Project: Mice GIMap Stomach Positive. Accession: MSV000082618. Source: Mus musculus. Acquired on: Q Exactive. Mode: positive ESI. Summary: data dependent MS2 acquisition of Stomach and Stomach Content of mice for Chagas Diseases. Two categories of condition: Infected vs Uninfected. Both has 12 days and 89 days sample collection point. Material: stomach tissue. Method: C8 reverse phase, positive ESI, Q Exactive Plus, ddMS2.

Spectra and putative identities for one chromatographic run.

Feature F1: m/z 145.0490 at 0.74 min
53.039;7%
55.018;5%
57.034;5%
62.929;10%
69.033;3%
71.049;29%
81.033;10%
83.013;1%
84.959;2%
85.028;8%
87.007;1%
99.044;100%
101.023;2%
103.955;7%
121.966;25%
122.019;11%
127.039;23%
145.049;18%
Ion formula C6H9O4+; adduct and structure open.
Peak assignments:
145.049 C6H9O4+ precursor
127.039 C6H7O3+
99.044 C5H7O2+
85.028 C4H5O2+
81.033 C5H5O+
71.049 C4H7O+
57.034 C3H5O+
55.018 C3H3O+
53.039 C4H5+

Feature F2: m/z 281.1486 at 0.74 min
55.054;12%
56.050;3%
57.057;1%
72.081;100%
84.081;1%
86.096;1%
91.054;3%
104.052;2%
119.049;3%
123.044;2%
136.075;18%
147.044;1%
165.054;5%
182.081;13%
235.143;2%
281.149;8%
[M+H]+ of Val-Tyr (C14H20N2O4); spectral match. CC(C)C(N)C(=O)NC(Cc1ccc(O)cc1)C(=O)O. Compound class: Organic acids and derivatives / Carboxylic acids and derivatives.
Peak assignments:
281.149 C14H21N2O4+ precursor
235.143 C13H19N2O2+
182.081 C9H12NO3+ (*NC(Cc1ccc(O)cc1)C(=O)O)
165.054 C9H9O3+ (*C(Cc1ccc(O)cc1)C(=O)O)
147.044 C9H7O2+
136.075 C8H10NO+ tyrosine immonium
123.044 C7H7O2+
119.049 C8H7O+
91.054 C7H7+ benzyl/tropylium
72.081 C4H10N+ valine immonium
55.054 C4H7+

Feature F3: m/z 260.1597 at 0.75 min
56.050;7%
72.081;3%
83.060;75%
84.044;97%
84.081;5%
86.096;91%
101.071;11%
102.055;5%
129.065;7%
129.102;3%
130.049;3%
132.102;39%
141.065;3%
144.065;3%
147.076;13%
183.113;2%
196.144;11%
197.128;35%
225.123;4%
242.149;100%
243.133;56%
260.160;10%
C11H22N3O4+; most likely C11H21N3O4 as [M+H]+. No structure assigned.
Peak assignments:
260.160 C11H22N3O4+ precursor
243.133 C11H19N2O4+
242.149 C11H20N3O3+
225.123 C11H17N2O3+
197.128 C10H17N2O2+
196.144 C10H18N3O+
147.076 C5H11N2O3+
132.102 C6H14NO2+
129.065 C5H9N2O2+
102.055 C4H8NO2+
101.071 C4H9N2O+
86.096 C5H12N+
84.081 C5H10N+
84.044 C4H6NO+
83.060 C4H7N2+
56.050 C3H6N+
Chance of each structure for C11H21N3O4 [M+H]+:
Gln-Ile, CCC(C)C(NC(=O)C(N)CCC(N)=O)C(=O)O (0.10)
Gln-Leu, CC(C)CC(NC(=O)C(N)CCC(N)=O)C(=O)O (0.06)
none of these (0.84)

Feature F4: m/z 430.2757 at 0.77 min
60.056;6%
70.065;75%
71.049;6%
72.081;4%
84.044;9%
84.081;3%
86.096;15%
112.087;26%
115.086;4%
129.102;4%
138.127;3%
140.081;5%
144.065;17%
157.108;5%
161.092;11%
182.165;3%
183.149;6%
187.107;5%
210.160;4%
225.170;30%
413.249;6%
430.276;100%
C18H36N7O5+; most likely C18H35N7O5 as [M+H]+. No structure assigned. Class: Polypeptides.
Peak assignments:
430.276 C18H36N7O5+ precursor
413.249 C18H33N6O5+
225.170 C11H21N4O+
210.160 C11H20N3O+
187.107 C8H15N2O3+
183.149 C10H19N2O+
161.092 C6H13N2O3+
157.108 C6H13N4O+
144.065 C6H10NO3+
140.081 C6H10N3O+
129.102 C6H13N2O+
115.086 C5H11N2O+
112.087 C5H10N3+
86.096 C5H12N+
84.081 C5H10N+
84.044 C4H6NO+
72.081 C4H10N+
71.049 C4H7O+
70.065 C4H8N+

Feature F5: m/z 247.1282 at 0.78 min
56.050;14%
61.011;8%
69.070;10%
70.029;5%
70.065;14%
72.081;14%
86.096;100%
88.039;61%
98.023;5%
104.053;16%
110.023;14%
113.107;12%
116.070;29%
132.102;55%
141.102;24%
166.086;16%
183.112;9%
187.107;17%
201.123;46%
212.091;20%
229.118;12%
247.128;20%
C10H18N2O5, seen as [M+H]+. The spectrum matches aspartylleucine, CC(C)CC(NC(=O)C(N)CC(=O)O)C(=O)O (MSI level 2). Isomers are not excluded.
Peak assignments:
247.128 C10H19N2O5+ precursor
229.118 C10H17N2O4+
212.091 C10H14NO4+
201.123 C9H17N2O3+
187.107 C8H15N2O3+
183.112 C9H15N2O2+
166.086 C9H12NO2+
141.102 C7H13N2O+
132.102 C6H14NO2+
116.070 C5H10NO2+
113.107 C6H13N2+
110.023 C5H4NO2+
98.023 C4H4NO2+
88.039 C3H6NO2+
86.096 C5H12N+
72.081 C4H10N+
70.065 C4H8N+
70.029 C3H4NO+
69.070 C5H9+
56.050 C3H6N+

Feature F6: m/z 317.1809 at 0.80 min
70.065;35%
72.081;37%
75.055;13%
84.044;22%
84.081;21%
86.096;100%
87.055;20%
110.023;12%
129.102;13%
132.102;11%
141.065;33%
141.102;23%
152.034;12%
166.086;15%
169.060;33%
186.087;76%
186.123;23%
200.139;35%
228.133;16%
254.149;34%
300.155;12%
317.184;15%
C13H25N4O5+; most likely C13H24N4O5 as [M+H]+. No structure assigned.
Peak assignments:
317.184 C13H25N4O5+ precursor
300.155 C13H22N3O5+
254.149 C12H20N3O3+
228.133 C10H18N3O3+
200.139 C9H18N3O2+
186.123 C8H16N3O2+
186.087 C7H12N3O3+
169.060 C7H9N2O3+
166.086 C9H12NO2+
152.034 C7H6NO3+
141.102 C7H13N2O+
141.065 C6H9N2O2+
132.102 C6H14NO2+
129.102 C6H13N2O+
110.023 C5H4NO2+
87.055 C3H7N2O+
86.096 C5H12N+
84.081 C5H10N+
84.044 C4H6NO+
75.055 C2H7N2O+
72.081 C4H10N+
70.065 C4H8N+
Chance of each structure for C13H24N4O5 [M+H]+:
Ile-Asn-Ala, CCC(C)C(N)C(=O)NC(CC(N)=O)C(=O)NC(C)C(=O)O (0.16)
Leu-Asn-Ala, CC(C)CC(N)C(=O)NC(CC(N)=O)C(=O)NC(C)C(=O)O (0.06)
Gly-Gln-Ile, CCC(C)C(NC(=O)C(CCC(N)=O)NC(=O)CN)C(=O)O (0.03)
none of these (0.75)

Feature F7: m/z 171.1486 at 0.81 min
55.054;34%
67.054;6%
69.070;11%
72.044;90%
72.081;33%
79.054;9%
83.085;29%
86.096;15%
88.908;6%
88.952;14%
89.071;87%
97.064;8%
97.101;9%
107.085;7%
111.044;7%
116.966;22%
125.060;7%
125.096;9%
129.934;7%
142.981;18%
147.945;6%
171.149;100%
C9H19N2O+; most likely C9H18N2O as [M+H]+. No structure assigned.
Peak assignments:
171.149 C9H19N2O+ precursor
125.096 C8H13O+
107.085 C8H11+
97.101 C7H13+
97.064 C6H9O+
89.071 C3H9N2O+
86.096 C5H12N+
83.085 C6H11+
79.054 C6H7+
72.081 C4H10N+
72.044 C3H6NO+
69.070 C5H9+
67.054 C5H7+
55.054 C4H7+
Chance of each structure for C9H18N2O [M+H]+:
3-Cyclohexyl-1,1-dimethylurea, CN(C)C(=O)NC1CCCCC1 (0.24)
none of these (0.76)

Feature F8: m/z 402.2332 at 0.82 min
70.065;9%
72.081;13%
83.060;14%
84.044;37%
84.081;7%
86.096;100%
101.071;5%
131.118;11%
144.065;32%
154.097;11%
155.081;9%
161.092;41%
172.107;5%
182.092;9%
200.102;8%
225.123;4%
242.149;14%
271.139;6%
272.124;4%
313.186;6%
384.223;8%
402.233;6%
C17H32N5O6+; most likely C17H31N5O6 as [M+H]+. No structure assigned. Class: Polypeptides.
Peak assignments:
402.233 C17H32N5O6+ precursor
384.223 C17H30N5O5+
313.186 C14H25N4O4+
272.124 C11H18N3O5+
271.139 C11H19N4O4+
242.149 C11H20N3O3+
225.123 C11H17N2O3+
200.102 C8H14N3O3+
182.092 C8H12N3O2+
172.107 C7H14N3O2+
161.092 C6H13N2O3+
155.081 C7H11N2O2+
154.097 C7H12N3O+
144.065 C6H10NO3+
131.118 C6H15N2O+
101.071 C4H9N2O+
86.096 C5H12N+
84.081 C5H10N+
84.044 C4H6NO+
83.060 C4H7N2+
72.081 C4H10N+
70.065 C4H8N+

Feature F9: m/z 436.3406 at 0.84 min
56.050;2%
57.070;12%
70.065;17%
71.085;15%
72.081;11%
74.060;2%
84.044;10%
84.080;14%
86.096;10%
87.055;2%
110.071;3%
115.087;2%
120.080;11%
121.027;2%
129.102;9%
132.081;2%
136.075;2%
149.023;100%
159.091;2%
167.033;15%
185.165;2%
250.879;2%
C26H46NO4+; most likely C26H42O4 as [M+NH4]+. No structure assigned. Class: Benzene and substituted derivatives.
Peak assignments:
167.033 C8H7O4+
149.023 C8H5O3+
71.085 C5H11+
57.070 C4H9+

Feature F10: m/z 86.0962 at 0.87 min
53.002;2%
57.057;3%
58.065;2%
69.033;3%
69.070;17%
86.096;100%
Ion formula C5H12N+; adduct and structure open.
Peak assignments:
86.096 C5H12N+ precursor
69.070 C5H9+
58.065 C3H8N+

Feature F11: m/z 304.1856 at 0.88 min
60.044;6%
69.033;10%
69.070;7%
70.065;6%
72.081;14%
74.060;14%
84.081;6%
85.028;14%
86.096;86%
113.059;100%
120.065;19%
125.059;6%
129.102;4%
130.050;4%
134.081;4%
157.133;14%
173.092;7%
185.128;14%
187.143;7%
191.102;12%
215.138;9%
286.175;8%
C13H26N3O5+; most likely C13H25N3O5 as [M+H]+. No structure assigned. Class: Polypeptides.
Peak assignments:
286.175 C13H24N3O4+
215.138 C10H19N2O3+
191.102 C7H15N2O4+
187.143 C9H19N2O2+
185.128 C9H17N2O2+
173.092 C7H13N2O3+
157.133 C8H17N2O+
125.059 C7H9O2+
120.065 C4H10NO3+
113.059 C6H9O2+
86.096 C5H12N+
85.028 C4H5O2+
84.081 C5H10N+
74.060 C3H8NO+
72.081 C4H10N+
70.065 C4H8N+
69.070 C5H9+
69.033 C4H5O+
60.044 C2H6NO+

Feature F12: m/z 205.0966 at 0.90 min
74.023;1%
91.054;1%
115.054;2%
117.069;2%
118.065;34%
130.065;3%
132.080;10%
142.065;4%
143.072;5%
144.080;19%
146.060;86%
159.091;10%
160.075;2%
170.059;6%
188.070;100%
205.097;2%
[M+H]+ of Tryptophan (C11H12N2O2); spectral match. NC(Cc1c[nH]c2ccccc12)C(=O)O. (Organoheterocyclic compounds > Indoles and derivatives).
Peak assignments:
205.097 C11H13N2O2+ precursor
188.070 C11H10NO2+
170.059 C11H8NO+
160.075 C10H10NO+
159.091 C10H11N2+ tryptophan immonium
146.060 C9H8NO+
144.080 C10H10N+
142.065 C10H8N+
132.080 C9H10N+ (*Cc1c[nH]c2ccccc12)
130.065 C9H8N+ indolylmethyl (quinolinium)
118.065 C8H8N+ (*c1c[nH]c2ccccc12)
117.069 C9H9+
115.054 C9H7+
91.054 C7H7+
74.023 C2H4NO2+

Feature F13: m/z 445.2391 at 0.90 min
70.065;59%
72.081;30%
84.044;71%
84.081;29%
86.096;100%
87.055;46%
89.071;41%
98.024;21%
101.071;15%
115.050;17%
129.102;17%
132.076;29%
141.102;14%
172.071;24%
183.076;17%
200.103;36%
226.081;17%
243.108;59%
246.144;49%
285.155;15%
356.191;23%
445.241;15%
C18H33N6O7+; most likely C18H32N6O7 as [M+H]+. No structure assigned.
Peak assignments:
445.241 C18H33N6O7+ precursor
356.191 C15H26N5O5+
285.155 C12H21N4O4+
246.144 C10H20N3O4+
243.108 C9H15N4O4+
226.081 C9H12N3O4+
200.103 C8H14N3O3+
183.076 C8H11N2O3+
172.071 C6H10N3O3+
141.102 C7H13N2O+
132.076 C4H10N3O2+
129.102 C6H13N2O+
115.050 C4H7N2O2+
101.071 C4H9N2O+
98.024 C4H4NO2+
89.071 C3H9N2O+
87.055 C3H7N2O+
86.096 C5H12N+
84.081 C5H10N+
84.044 C4H6NO+
72.081 C4H10N+
70.065 C4H8N+

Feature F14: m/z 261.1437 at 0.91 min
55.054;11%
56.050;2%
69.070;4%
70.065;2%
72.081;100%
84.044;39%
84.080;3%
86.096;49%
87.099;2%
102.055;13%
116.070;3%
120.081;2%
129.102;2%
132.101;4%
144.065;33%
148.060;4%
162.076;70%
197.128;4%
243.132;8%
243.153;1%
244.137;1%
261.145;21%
Level 3: related to the [M+H]+ ion of Val-Glu, CC(C)C(N)C(=O)NC(CCC(=O)O)C(=O)O, with +CH2 (+14.0157 Da). (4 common, 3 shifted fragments) Likely C11H20N2O5, observed as [M+H]+. Most simply one more CH2 (methylated form or homolog), position undetermined. Treat the relationship as a lead only.
Peak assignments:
261.145 C11H21N2O5+ precursor
162.076 C6H12NO4+
148.060 C5H10NO4+
144.065 C6H10NO3+
116.070 C5H10NO2+
102.055 C4H8NO2+
86.096 C5H12N+
84.044 C4H6NO+
72.081 C4H10N+
69.070 C5H9+
55.054 C4H7+

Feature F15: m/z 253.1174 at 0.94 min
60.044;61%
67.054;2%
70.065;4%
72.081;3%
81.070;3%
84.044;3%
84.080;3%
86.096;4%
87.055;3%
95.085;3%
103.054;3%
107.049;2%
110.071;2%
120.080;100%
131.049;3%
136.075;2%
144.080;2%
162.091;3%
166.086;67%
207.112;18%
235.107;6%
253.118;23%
Level 2: Ser-phe | C12H16N2O4 | [M+H]+ | NC(CO)C(=O)NC(Cc1ccccc1)C(=O)O.
Peak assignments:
253.118 C12H17N2O4+ precursor
235.107 C12H15N2O3+
207.112 C11H15N2O2+
166.086 C9H12NO2+ (*NC(Cc1ccccc1)C(=O)O)
162.091 C10H12NO+
144.080 C10H10N+
136.075 C8H10NO+
131.049 C9H7O+
120.080 C8H10N+ phenylalanine immonium
95.085 C7H11+
87.055 C3H7N2O+
86.096 C5H12N+
84.080 C5H10N+
84.044 C4H6NO+
81.070 C6H9+
72.081 C4H10N+
70.065 C4H8N+
60.044 C2H6NO+

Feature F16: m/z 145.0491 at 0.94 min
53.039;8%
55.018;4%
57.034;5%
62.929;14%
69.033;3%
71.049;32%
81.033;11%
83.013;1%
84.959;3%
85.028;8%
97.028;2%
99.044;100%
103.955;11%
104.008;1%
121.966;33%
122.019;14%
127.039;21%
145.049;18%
Ion formula C6H9O4+; adduct and structure open.
Peak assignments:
145.049 C6H9O4+ precursor
127.039 C6H7O3+
99.044 C5H7O2+
85.028 C4H5O2+
81.033 C5H5O+
71.049 C4H7O+
57.034 C3H5O+
55.018 C3H3O+
53.039 C4H5+

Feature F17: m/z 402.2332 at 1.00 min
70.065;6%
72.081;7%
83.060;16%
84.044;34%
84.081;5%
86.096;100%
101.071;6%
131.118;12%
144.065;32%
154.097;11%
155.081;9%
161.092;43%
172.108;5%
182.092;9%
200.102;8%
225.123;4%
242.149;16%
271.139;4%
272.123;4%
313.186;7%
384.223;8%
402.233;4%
C17H32N5O6+; most likely C17H31N5O6 as [M+H]+. No structure assigned. Class: Polypeptides.
Peak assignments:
402.233 C17H32N5O6+ precursor
384.223 C17H30N5O5+
313.186 C14H25N4O4+
272.123 C11H18N3O5+
271.139 C11H19N4O4+
242.149 C11H20N3O3+
225.123 C11H17N2O3+
200.102 C8H14N3O3+
182.092 C8H12N3O2+
172.108 C7H14N3O2+
161.092 C6H13N2O3+
155.081 C7H11N2O2+
154.097 C7H12N3O+
144.065 C6H10NO3+
131.118 C6H15N2O+
101.071 C4H9N2O+
86.096 C5H12N+
84.081 C5H10N+
84.044 C4H6NO+
83.060 C4H7N2+
72.081 C4H10N+
70.065 C4H8N+

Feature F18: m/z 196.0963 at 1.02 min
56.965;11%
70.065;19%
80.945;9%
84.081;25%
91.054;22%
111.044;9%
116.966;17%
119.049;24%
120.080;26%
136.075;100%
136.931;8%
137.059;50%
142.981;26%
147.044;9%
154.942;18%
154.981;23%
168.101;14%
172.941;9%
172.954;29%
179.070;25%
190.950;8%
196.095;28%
Ion formula C10H14NO3+; adduct and structure open.
Peak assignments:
196.095 C10H14NO3+ precursor
179.070 C10H11O3+
168.101 C9H14NO2+
147.044 C9H7O2+
137.059 C8H9O2+
136.075 C8H10NO+
120.080 C8H10N+
119.049 C8H7O+
111.044 C6H7O2+
91.054 C7H7+
84.081 C5H10N+
70.065 C4H8N+
Chance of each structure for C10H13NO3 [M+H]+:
Tyrosine methyl ester, COC(=O)C(N)Cc1ccc(O)cc1 (0.28)
none of these (0.72)

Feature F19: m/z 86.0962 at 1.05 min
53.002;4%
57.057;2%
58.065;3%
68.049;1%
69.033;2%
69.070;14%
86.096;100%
Ion formula C5H12N+; adduct and structure open. Possibly formed in the source.
Peak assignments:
86.096 C5H12N+ precursor
69.070 C5H9+
58.065 C3H8N+

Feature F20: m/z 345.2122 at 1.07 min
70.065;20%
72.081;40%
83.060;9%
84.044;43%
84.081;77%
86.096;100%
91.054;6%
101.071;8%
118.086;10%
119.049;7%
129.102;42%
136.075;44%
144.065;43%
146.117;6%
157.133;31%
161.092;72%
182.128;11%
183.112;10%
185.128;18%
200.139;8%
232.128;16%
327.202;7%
C15H29N4O5+; most likely C15H28N4O5 as [M+H]+. No structure assigned.
Peak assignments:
327.202 C15H27N4O4+
232.128 C9H18N3O4+
200.139 C9H18N3O2+
185.128 C9H17N2O2+
183.112 C9H15N2O2+
182.128 C9H16N3O+
161.092 C6H13N2O3+
157.133 C8H17N2O+
146.117 C7H16NO2+
144.065 C6H10NO3+
136.075 C8H10NO+
129.102 C6H13N2O+
119.049 C8H7O+
118.086 C5H12NO2+
101.071 C4H9N2O+
91.054 C7H7+
86.096 C5H12N+
84.081 C5H10N+
84.044 C4H6NO+
83.060 C4H7N2+
72.081 C4H10N+
70.065 C4H8N+

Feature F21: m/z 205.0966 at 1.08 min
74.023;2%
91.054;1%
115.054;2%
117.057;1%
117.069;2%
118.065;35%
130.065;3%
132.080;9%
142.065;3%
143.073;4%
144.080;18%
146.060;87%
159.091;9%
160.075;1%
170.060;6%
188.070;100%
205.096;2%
C11H12N2O2, seen as [M+H]+. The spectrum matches Tryptophan, NC(Cc1c[nH]c2ccccc12)C(=O)O (MSI level 2). (Indoles and derivatives).
Peak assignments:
205.096 C11H13N2O2+ precursor
188.070 C11H10NO2+
170.060 C11H8NO+
160.075 C10H10NO+
159.091 C10H11N2+ tryptophan immonium
146.060 C9H8NO+
144.080 C10H10N+
142.065 C10H8N+
132.080 C9H10N+ (*Cc1c[nH]c2ccccc12)
130.065 C9H8N+ indolylmethyl (quinolinium)
118.065 C8H8N+ (*c1c[nH]c2ccccc12)
117.069 C9H9+
115.054 C9H7+
91.054 C7H7+
74.023 C2H4NO2+

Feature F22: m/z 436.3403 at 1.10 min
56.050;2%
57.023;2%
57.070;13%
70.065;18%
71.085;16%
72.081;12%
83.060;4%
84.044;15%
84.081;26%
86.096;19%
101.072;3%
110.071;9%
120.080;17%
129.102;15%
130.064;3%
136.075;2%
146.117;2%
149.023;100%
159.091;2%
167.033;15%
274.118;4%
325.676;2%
Ion formula C26H46NO4+; adduct and structure open. Class: Benzene and substituted derivatives.
Peak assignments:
167.033 C8H7O4+
149.023 C8H5O3+
71.085 C5H11+
57.070 C4H9+

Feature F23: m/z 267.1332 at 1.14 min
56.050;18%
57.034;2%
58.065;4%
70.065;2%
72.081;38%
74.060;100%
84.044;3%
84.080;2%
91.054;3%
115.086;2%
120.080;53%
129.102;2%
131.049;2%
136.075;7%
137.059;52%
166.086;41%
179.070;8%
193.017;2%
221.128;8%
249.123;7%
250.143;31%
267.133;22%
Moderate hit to H-Thr-Phe-OH, CC(O)C(N)C(=O)NC(Cc1ccccc1)C(=O)O; C13H18N2O4 as [M+H]+. The formula is firmer than the structure. Class: Organic acids and derivatives > Carboxylic acids and derivatives.
Peak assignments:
267.133 C13H19N2O4+ precursor
249.123 C13H17N2O3+
221.128 C12H17N2O2+
179.070 C10H11O3+
166.086 C9H12NO2+
137.059 C8H9O2+
136.075 C8H10NO+
131.049 C9H7O+
129.102 C6H13N2O+
120.080 C8H10N+
91.054 C7H7+
84.080 C5H10N+
84.044 C4H6NO+
74.060 C3H8NO+
72.081 C4H10N+
70.065 C4H8N+
58.065 C3H8N+
57.034 C3H5O+
56.050 C3H6N+

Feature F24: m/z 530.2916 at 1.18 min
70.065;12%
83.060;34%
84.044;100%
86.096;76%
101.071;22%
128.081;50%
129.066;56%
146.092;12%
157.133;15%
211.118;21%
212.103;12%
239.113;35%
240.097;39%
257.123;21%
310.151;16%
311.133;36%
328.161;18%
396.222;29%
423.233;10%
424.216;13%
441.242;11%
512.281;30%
C22H40N7O8+; most likely C22H39N7O8 as [M+H]+. No structure assigned.
Peak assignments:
512.281 C22H38N7O7+
424.216 C19H30N5O6+
423.233 C19H31N6O5+
396.222 C18H30N5O5+
328.161 C13H22N5O5+
311.133 C13H19N4O5+
310.151 C15H22N2O5+•
240.097 C10H14N3O4+
239.113 C10H15N4O3+
212.103 C9H14N3O3+
211.118 C9H15N4O2+
157.133 C8H17N2O+
146.092 C5H12N3O2+
129.066 C5H9N2O2+
128.081 C5H10N3O+
101.071 C4H9N2O+
86.096 C5H12N+
84.044 C4H6NO+
83.060 C4H7N2+
70.065 C4H8N+

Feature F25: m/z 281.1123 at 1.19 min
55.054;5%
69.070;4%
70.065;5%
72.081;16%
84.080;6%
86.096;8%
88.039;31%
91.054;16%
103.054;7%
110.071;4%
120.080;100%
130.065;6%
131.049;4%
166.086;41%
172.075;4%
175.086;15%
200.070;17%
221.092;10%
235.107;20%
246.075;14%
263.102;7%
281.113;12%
Level 3: C13H16N2O5 | [M+H]+ | Asp-Phe or isomer | NC(CC(=O)O)C(O)=NC(Cc1ccccc1)C(=O)O.
Peak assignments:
281.113 C13H17N2O5+ precursor
263.102 C13H15N2O4+
246.075 C13H12NO4+
235.107 C12H15N2O3+
221.092 C11H13N2O3+
200.070 C12H10NO2+
175.086 C10H11N2O+
172.075 C11H10NO+
166.086 C9H12NO2+
131.049 C9H7O+
130.065 C9H8N+
120.080 C8H10N+
103.054 C8H7+
91.054 C7H7+
88.039 C3H6NO2+
